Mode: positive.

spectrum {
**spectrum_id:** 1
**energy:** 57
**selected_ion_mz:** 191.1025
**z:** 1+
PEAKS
56.0497; 0.219 C3H6N+,
57.0338; 0.039,
58.0654; 0.029,
58.9952; 0.083,
59.0494; 0.027,
61.0110; 0.022,
73.0287; 0.024,
74.0601; 1.000 C3H8NO+,
75.0443; 0.022,
76.0217; 0.063,
76.0394; 0.074 C2H6NO2+,
84.0445; 0.103 C4H6NO+,
88.0216; 0.713,
90.0548; 0.105 C3H8NO2+,
104.0740; 0.015,
173.0936; 0.034,
174.0215; 0.041,
191.1019; 0.069 C7H15N2O4+ (precursor)
}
Likely formula C7H14N2O4 ([M+H]+, ion C7H15N2O4+). Estimated probability 0.99. Eluted at 5.9 min.
Ranked candidates for C7H14N2O4 [M+H]+: H-thr-ala-oh, CC(NC(=O)C(N)C(C)O)C(=O)O 0.11 | none of these 0.89

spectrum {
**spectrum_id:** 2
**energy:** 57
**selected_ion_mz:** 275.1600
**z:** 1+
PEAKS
56.0498; 0.075 C3H6N+,
58.9953; 0.081,
84.0446; 0.525 C4H6NO+,
85.0480; 0.049,
86.0066; 0.049,
86.0965; 1.000 C5H12N+,
87.1001; 0.080,
98.0737; 0.044,
102.0552; 0.091 C4H8NO2+,
122.0738; 0.052,
132.0116; 0.100,
144.0656; 0.306 C6H10NO3+,
145.0694; 0.100,
161.0928; 0.132 C6H13N2O3+,
162.0762; 0.859 C6H12NO4+,
162.0950; 0.132,
212.1116; 0.059,
213.2144; 0.043,
244.8552; 0.045,
258.1162; 0.110
}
Likely formula C12H22N2O5 ([M+H]+, ion C12H23N2O5+). Estimated probability 0.96. Eluted at 5.9 min.
Ranked candidates for C12H22N2O5 [M+H]+: COC(=O)C(CCC(=O)O)NC(=O)C(N)CC(C)C (in silico) 0.11 | none of these 0.89

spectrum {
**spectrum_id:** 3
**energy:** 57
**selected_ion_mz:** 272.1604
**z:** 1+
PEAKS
70.0652; 1.000 C4H8N+,
126.0659; 0.027,
141.1023; 0.079 C7H13N2O+,
169.0971; 0.204 C8H13N2O2+,
178.9253; 0.025,
201.1234; 0.383 C9H17N2O3+ loss of C3H5NO,
272.1597; 0.137 C12H22N3O4+ (precursor)
}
Likely formula C12H21N3O4 ([M+H]+, ion C12H22N3O4+). Estimated probability 1.00. Eluted at 5.9 min.

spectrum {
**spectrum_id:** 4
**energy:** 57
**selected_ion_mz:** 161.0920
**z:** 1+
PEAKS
56.0497; 0.103 C3H6N+,
84.0444; 1.000 C4H6NO+ loss of C2H7NO2,
101.0709; 0.029,
116.0707; 0.064 C5H10NO2+ loss of CH3NO,
144.0655; 0.563 C6H10NO3+ loss of NH3,
161.0922; 0.034 C6H13N2O3+ (precursor)
}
The ion is C6H13N2O3+. Estimated probability 1.00. Eluted at 6.0 min.

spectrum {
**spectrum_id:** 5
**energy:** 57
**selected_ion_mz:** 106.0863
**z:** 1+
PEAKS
58.0653; 1.000 C3H8N+ loss of CH4O2,
62.0602; 0.013,
88.0757; 0.081 C4H10NO+ loss of H2O,
89.0836; 0.075,
106.0863; 0.583 C4H12NO2+ (precursor)
}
Likely formula C4H11NO2 ([M+H]+, ion C4H12NO2+). Estimated probability 0.92. Eluted at 6.0 min.
Ranked candidates for C4H11NO2 [M+H]+: 2-hydroxy-N,N-dimethylethanamine oxide, C[N+](C)([O-])CCO 0.31 | none of these 0.69

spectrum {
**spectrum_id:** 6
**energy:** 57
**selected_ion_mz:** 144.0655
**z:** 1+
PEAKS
56.0497; 0.085 C3H6N+ loss of C3H4O3,
59.0493; 0.018,
84.0444; 1.000 C4H6NO+ loss of C2H4O2,
95.0127; 0.015,
112.0393; 0.021,
116.0709; 0.028,
144.0655; 0.169 C6H10NO3+ (precursor)
}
The ion is C6H10NO3+. Estimated probability 1.00. Eluted at 6.0 min.

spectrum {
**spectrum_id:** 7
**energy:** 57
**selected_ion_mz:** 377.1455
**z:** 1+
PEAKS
53.0334; 0.120,
172.0858; 0.135,
216.0749; 0.181 C8H12N2O5+•,
223.8029; 0.133,
243.0858; 0.237 C11H15O6+,
377.1457; 1.000 C17H21N4O6+ (precursor)
}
[M+H]+ of C17H20N4O6: Riboflavin, Cc1cc2nc3c(=O)[nH]c(=O)nc-3n(CC(O)C(O)C(O)CO)c2cc1C, or an isomer much like it. Estimated probability 0.91. Eluted at 6.1 min.
Ranked candidates for C17H20N4O6 [M+H]+: Riboflavin, Cc1cc2nc3c(=O)[nH]c(=O)nc-3n(CC(O)C(O)C(O)CO)c2cc1C 0.44 | Cc1ccc2c(nc3c(=O)[nH]c(=O)nc-3n2CC(O)C(O)C(O)CO)c1C 0.06 | Cc1cc2nc3[nH]c(=O)n(CC(O)C(O)C(O)CO)c(=O)c3nc2cc1C 0.05 | none of these 0.45

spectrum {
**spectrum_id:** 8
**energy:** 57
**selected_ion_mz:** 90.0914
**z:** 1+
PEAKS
55.0544; 1.000 C4H7+ loss of H2O + NH3,
72.0808; 0.114 C4H10N+ loss of H2O,
73.0648; 0.995 C4H9O+ loss of NH3,
90.0915; 0.242 C4H12NO+ (precursor)
}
The ion is C4H12NO+. Estimated probability 1.00. Eluted at 6.2 min.
Ranked candidates for C4H11NO [M+H]+: 4-Amino-1-butanol, NCCCCO 0.12 | none of these 0.88

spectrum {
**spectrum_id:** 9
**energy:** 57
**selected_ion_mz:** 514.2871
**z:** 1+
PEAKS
55.0544; 0.036,
70.0652; 1.000 C4H8N+,
72.0808; 0.155 C4H10N+,
86.0964; 0.220 C5H12N+,
102.0554; 0.019,
104.9048; 0.010,
127.0867; 0.149 C6H11N2O+,
137.0458; 0.024,
143.1176; 0.022,
148.0604; 0.019,
155.0814; 0.391 C7H11N2O2+,
185.1641; 0.016,
213.1598; 0.024,
240.1722; 0.020,
246.1448; 0.019,
247.1296; 0.030,
268.1654; 0.208 C13H22N3O3+,
339.2391; 0.111 C17H31N4O3+,
367.2335; 0.220,
448.8502; 0.013,
452.8806; 0.011,
514.2866; 0.452 C23H40N5O8+ (precursor)
}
Likely formula C23H39N5O8 ([M+H]+, ion C23H40N5O8+). Estimated probability 0.99. Eluted at 6.2 min.

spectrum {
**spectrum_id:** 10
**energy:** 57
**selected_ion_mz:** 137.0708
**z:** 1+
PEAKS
53.0389; 0.020 C4H5+ loss of C3H4N2O,
65.0387; 0.022 C5H5+ loss of C2H4N2O,
67.0544; 0.017 C5H7+ loss of C2H2N2O,
78.0337; 0.020 C5H4N+ loss of C2H5NO,
79.0416; 0.017,
80.0493; 0.010 C5H6N+ loss of C2H3NO,
92.0494; 0.039 C6H6N+ loss of CH3NO,
93.0573; 0.022,
94.0651; 0.258 C6H8N+ loss of HNCO,
96.0444; 0.055 C5H6NO+ loss of C2H3N,
106.0289; 0.006 C6H4NO+ loss of CH5N,
108.0446; 0.005 C6H6NO+ loss of CH3N,
110.0351; 0.006,
110.0601; 0.076 C6H8NO+ loss of HCN,
137.0709; 1.000 C7H9N2O+ (precursor)
}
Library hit: 1-Methylnicotinamide; C7H9N2O; [M]+; C[n+]1cccc(C(N)=O)c1. Eluted at 6.2 min.

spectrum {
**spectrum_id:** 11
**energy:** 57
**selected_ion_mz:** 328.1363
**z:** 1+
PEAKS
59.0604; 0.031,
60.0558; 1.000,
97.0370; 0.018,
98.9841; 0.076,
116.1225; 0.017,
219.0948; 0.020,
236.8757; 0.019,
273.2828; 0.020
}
Unknown. Eluted at 6.2 min.

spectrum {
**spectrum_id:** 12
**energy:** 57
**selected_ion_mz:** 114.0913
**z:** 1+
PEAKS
55.0545; 0.037 C4H7+ loss of C2H5NO,
67.0544; 0.024 C5H7+ loss of CH5NO,
68.0498; 0.031 C4H6N+ loss of C2H6O,
69.0699; 0.101 C5H9+ loss of CH3NO,
72.9371; 0.039,
79.0542; 0.087 C6H7+ loss of H2O + NH3,
83.9777; 0.028,
86.0600; 0.032 C4H8NO+ loss of C2H4,
96.0810; 0.062 C6H10N+ loss of H2O,
97.0651; 0.034 C6H9O+ loss of NH3,
97.1014; 0.039,
114.0914; 1.000 C6H12NO+ (precursor)
}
The ion is C6H12NO+. Estimated probability 1.00. Eluted at 6.3 min.

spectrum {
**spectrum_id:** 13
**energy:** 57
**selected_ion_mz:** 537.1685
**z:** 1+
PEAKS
55.0292; 0.014,
82.0399; 0.016,
94.0400; 0.034,
110.0350; 0.067 C4H4N3O+,
119.0352; 0.044 C5H3N4+,
137.0458; 1.000 C5H5N4O+,
269.0871; 0.032,
282.2795; 0.021
}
The ion is C20H25N8O10+. Estimated probability 1.00. Eluted at 6.3 min.
Ranked candidates for C10H12N4O5 [2M+H]+: Inosine, O=c1nc[nH]c2c1ncn2C1OC(CO)C(O)C1O 0.30 | none of these 0.70

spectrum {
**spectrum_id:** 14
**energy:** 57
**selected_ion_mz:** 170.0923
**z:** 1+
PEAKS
56.0497; 0.051 C3H6N+,
81.0449; 0.024 C4H5N2+ (*Cc1cnc[nH]1),
82.0526; 0.028,
83.0604; 0.187 C4H7N2+ (*Cc1cnc[nH]1),
93.0447; 0.106 C5H5N2+ loss of C2H7NO2,
110.0713; 1.000 C5H8N3+ histidine immonium,
170.0924; 0.214 C7H12N3O2+ (precursor)
}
Putatively Histidine methyl ester (C7H11N3O2, [M+H]+): COC(=O)C(N)Cc1cnc[nH]1. Eluted at 6.3 min.

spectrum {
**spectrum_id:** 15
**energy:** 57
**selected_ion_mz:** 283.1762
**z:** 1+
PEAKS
56.0498; 0.078 C3H6N+,
59.0219; 0.022,
68.9991; 0.022,
73.0309; 0.023,
81.0449; 0.058 C4H5N2+,
82.0524; 0.025,
83.0605; 0.277 C4H7N2+,
86.0964; 0.129 C5H12N+,
93.0449; 0.181 C5H5N2+,
110.0713; 1.000 C5H8N3+,
170.0924; 0.649 C7H12N3O2+,
178.1339; 0.030,
187.1299; 0.029,
207.0048; 0.022,
251.1511; 0.058 C12H19N4O2+ loss of CH4O,
265.1662; 0.047 C13H21N4O2+ loss of H2O,
277.7952; 0.024,
283.1762; 0.566 C13H23N4O3+ (precursor)
}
Likely formula C13H22N4O3 ([M+H]+, ion C13H23N4O3+). Estimated probability 0.98. Eluted at 6.3 min.
Ranked candidates for C13H22N4O3 [M+H]+: COC(=O)C(Cc1cnc[nH]1)NC(=O)C(N)CC(C)C (in silico) 0.19 | none of these 0.81

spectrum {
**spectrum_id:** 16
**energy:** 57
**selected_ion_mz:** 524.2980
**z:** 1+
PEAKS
55.0544; 0.146 C4H7+,
57.0338; 0.047 C3H5O+,
57.0701; 0.034,
67.0543; 0.074 C5H7+,
69.0700; 0.107 C5H9+,
71.0855; 0.012,
79.0542; 0.029,
81.0699; 0.056 C6H9+,
83.0855; 0.062 C6H11+,
85.1011; 0.011,
88.0393; 0.040,
91.0543; 0.016,
93.0699; 0.040 C7H9+,
95.0857; 0.043 C7H11+,
97.1012; 0.029,
98.9844; 0.063 H4O4P+,
107.0855; 0.021,
109.1012; 0.015,
121.1009; 0.013,
260.0550; 0.012,
339.2892; 1.000 C21H39O3+,
352.2830; 0.014
}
The ion is C24H47NO9P+. Class: Glycerophospholipids. Estimated probability 1.00. Eluted at 6.4 min.

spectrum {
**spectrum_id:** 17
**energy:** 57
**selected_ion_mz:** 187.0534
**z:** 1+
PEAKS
55.0543; 0.014,
56.0496; 0.047 C3H6N+,
58.9952; 0.182 C2H3S+,
59.9303; 0.014,
60.9381; 0.013,
83.0604; 1.000 C4H7N2+,
86.9898; 0.032,
88.0215; 0.049 C3H6NS+ loss of C4H5NO2,
88.0511; 0.013,
105.0005; 0.020,
110.0237; 0.021,
118.9671; 0.030,
119.9747; 0.027,
149.9445; 0.013,
187.0538; 0.219 C7H11N2O2S+ (precursor)
}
The ion is C7H11N2O2S+. Estimated probability 0.99. Eluted at 6.4 min.
Ranked candidates for C7H10N2O2S [M+H]+: CC=C(N)C1=NC(C(=O)O)CS1 0.41 | O=C(O)C(CS)Nc1ccc[nH]1 (in silico) 0.05 | none of these 0.54

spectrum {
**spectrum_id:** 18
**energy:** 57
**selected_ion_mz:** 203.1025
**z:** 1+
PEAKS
58.9953; 0.023,
86.0600; 0.988 C4H8NO+,
90.0550; 0.611 C3H8NO2+,
100.0219; 0.028,
114.0550; 1.000 C5H8NO2+ loss of C3H7NO2,
161.0924; 0.085 C6H13N2O3+ loss of C2H2O
}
Likely formula C8H14N2O4 ([M+H]+, ion C8H15N2O4+). Class: Carboxylic acids and derivatives. Estimated probability 0.99. Eluted at 6.4 min.
Ranked candidates for C8H14N2O4 [M+H]+: 2-[[(2S)-2-acetamidopropanoyl]amino]propanoic acid, CC(=O)NC(C)C(=O)NC(C)C(=O)O 0.51 | none of these 0.49

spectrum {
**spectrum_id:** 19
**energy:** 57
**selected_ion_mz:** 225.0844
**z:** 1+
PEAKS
99.0132; 0.009,
112.0368; 0.086 C3H7NNaO2+,
154.0472; 0.196 C5H9NNaO3+ loss of C3H5NO,
181.1012; 0.008,
207.0751; 0.009,
225.0843; 1.000 C8H14N2NaO4+ (precursor)
}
Likely formula C8H14N2O4 ([M+Na]+, ion C8H14N2NaO4+). Class: Carboxylic acids and derivatives. Estimated probability 0.97. Eluted at 6.4 min.
Ranked candidates for C8H14N2O4 [M+Na]+: Hydroxyprolyl-Alanine, CC(NC(=O)C1CC(O)CN1)C(=O)O 0.13 | 2-[[(2S)-2-acetamidopropanoyl]amino]propanoic acid, CC(=O)NC(C)C(=O)NC(C)C(=O)O 0.12 | none of these 0.75

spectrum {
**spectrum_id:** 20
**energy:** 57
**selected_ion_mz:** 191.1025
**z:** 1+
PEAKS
56.0499; 0.037,
58.9950; 0.043,
59.0491; 0.047 C3H7O+,
60.0446; 0.452 C2H6NO+,
73.0287; 0.059 C3H5O2+,
74.0601; 0.053 C3H8NO+,
88.0216; 0.340,
102.0545; 0.130 C4H8NO2+ loss of C3H7NO2,
120.0655; 1.000 C4H10NO3+ loss of C3H5NO,
130.0498; 0.100 C5H8NO3+ loss of C2H7NO,
171.0961; 0.033,
173.0918; 0.097 C7H13N2O3+ loss of H2O,
191.1039; 0.043 C7H15N2O4+ (precursor)
}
Likely formula C7H14N2O4 ([M+H]+, ion C7H15N2O4+). Estimated probability 0.97. Eluted at 6.4 min.
Ranked candidates for C7H14N2O4 [M+H]+: COC(=O)C(CO)NC(=O)C(C)N (in silico) 0.11 | none of these 0.89

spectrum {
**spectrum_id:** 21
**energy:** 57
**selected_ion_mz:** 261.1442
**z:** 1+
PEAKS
53.0387; 0.010,
55.0545; 0.246 C4H7+,
56.0497; 0.051 C3H6N+,
57.0575; 0.040,
72.0808; 1.000 C4H10N+,
83.9817; 0.014,
84.0444; 0.369 C4H6NO+,
102.0551; 0.095 C4H8NO2+,
116.0706; 0.026,
144.0656; 0.238 C6H10NO3+,
162.0760; 0.805 C6H12NO4+ loss of C5H9NO,
261.1446; 0.335 C11H21N2O5+ (precursor)
}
The ion is C11H21N2O5+. Class: Carboxylic acids and derivatives. Estimated probability 1.00. Eluted at 6.4 min.

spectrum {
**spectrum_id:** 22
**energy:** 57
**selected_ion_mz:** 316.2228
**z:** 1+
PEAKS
51.0219; 0.023,
69.0700; 0.045 C5H9+,
86.0964; 1.000 C5H12N+,
157.1328; 0.037,
185.1276; 0.043 C9H17N2O2+,
199.1804; 0.585 C11H23N2O+,
203.1392; 0.057 C9H19N2O3+,
227.1752; 0.417 C12H23N2O2+ loss of C3H7NO2,
254.2200; 0.020
}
Likely formula C15H29N3O4 ([M+H]+, ion C15H30N3O4+). Class: Polypeptides. Estimated probability 0.99. Eluted at 6.4 min.
Ranked candidates for C15H29N3O4 [M+H]+: Ile-Ile-Ala, CCC(C)C(N)C(=O)NC(C(=O)NC(C)C(=O)O)C(C)CC 0.09 | Leu-Leu-Ala, CC(C)CC(N)C(=O)NC(CC(C)C)C(=O)NC(C)C(=O)O 0.06 | Ile-Leu-Ala, CCC(C)C(N)C(=O)NC(CC(C)C)C(=O)NC(C)C(=O)O 0.06 | Leu-Ile-Ala, CCC(C)C(NC(=O)C(N)CC(C)C)C(=O)NC(C)C(=O)O 0.05 | none of these 0.74

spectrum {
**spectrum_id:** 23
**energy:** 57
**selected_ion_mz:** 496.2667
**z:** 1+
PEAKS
55.0545; 0.195 C4H7+,
57.0337; 0.092 C3H5O+,
57.0700; 0.046 C4H9+,
67.0543; 0.122 C5H7+,
69.0700; 0.167 C5H9+,
79.0542; 0.078 C6H7+,
81.0699; 0.123 C6H9+,
83.0855; 0.140 C6H11+,
88.0393; 0.045 C3H6NO2+,
91.0541; 0.028,
93.0699; 0.067 C7H9+,
95.0853; 0.073 C7H11+,
97.1011; 0.058 C7H13+,
98.9842; 0.083 H4O4P+,
107.0852; 0.025,
111.0803; 0.025,
121.1011; 0.051 C9H13+,
135.1167; 0.035,
184.0733; 0.046 C5H15NO4P+,
237.2206; 0.035,
311.2162; 0.037,
311.2578; 1.000 C19H35O3+
}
The ion is C22H43NO9P+. Estimated probability 1.00. Eluted at 6.4 min.

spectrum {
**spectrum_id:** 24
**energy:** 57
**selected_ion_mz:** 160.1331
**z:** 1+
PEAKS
53.0387; 0.018 C4H5+,
55.0545; 0.341 C4H7+,
58.0654; 0.032 C3H8N+,
59.0493; 0.081 C3H7O+,
59.0731; 0.009,
60.0810; 0.362 C3H10N+,
83.0491; 0.073 C5H7O+ loss of C3H11NO,
95.0491; 0.013,
101.0597; 0.427 C5H9O2+ loss of C3H9N,
160.1331; 1.000 C8H18NO2+ (precursor)
}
The ion is C8H18NO2+. Estimated probability 1.00. Eluted at 6.5 min.

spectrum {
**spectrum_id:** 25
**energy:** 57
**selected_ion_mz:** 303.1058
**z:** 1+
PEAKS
110.0353; 0.077 C4H4N3O+,
135.0307; 0.061 C5H3N4O+,
152.0565; 1.000 C5H6N5O+,
153.0413; 0.176 C5H5N4O2+,
266.8525; 0.037
}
The ion is C10H11N10O2+. Estimated probability 0.92. Eluted at 6.5 min.

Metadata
Species: Homo sapiens
MS platform: Thermo Q Exactive HF hybrid Orbitrap
Time: 4 days
Treatment: mock infection (DMEM only)
Material: A549 cells
Strain: A549
Sample metadata: genotype: Human
Study: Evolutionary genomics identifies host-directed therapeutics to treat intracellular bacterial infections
